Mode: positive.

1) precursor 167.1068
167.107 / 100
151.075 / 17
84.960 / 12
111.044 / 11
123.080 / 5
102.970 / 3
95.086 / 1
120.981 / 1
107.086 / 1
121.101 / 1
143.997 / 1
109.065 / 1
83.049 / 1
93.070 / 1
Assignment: C10H15O2+; most likely C10H14O2 as [M+H]+. No structure assigned. Eluted at 546 s.
Chance of each structure for C10H14O2 [M+H]+: 24% Tert-Butylhydroquinone, CC(C)(C)c1cc(O)ccc1O | 7% 4-tert-Butylcatechol, CC(C)(C)c1ccc(O)c(O)c1 | 69% not listed
Peak formulas, by exact mass: 95.086 C7H11+ loss of C3H4O2 | 107.086 C8H11+ loss of C2H4O2 | 111.044 C6H7O2+ loss of C4H8 | 121.101 C9H13+ loss of CH2O2 | 123.080 C8H11O+ loss of C2H4O | 151.075 C9H11O2+ loss of CH4 | 167.107 C10H15O2+ (precursor)

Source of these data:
Source given for the study: environmental samples
Mass spectrometer: Q Exactive
Study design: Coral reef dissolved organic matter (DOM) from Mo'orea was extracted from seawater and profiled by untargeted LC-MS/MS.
Material: seawater DOM (PPL extract)
Setting: coral reef, Mo'orea
Method: Q Exactive LC-MS/MS, PPL extract
Data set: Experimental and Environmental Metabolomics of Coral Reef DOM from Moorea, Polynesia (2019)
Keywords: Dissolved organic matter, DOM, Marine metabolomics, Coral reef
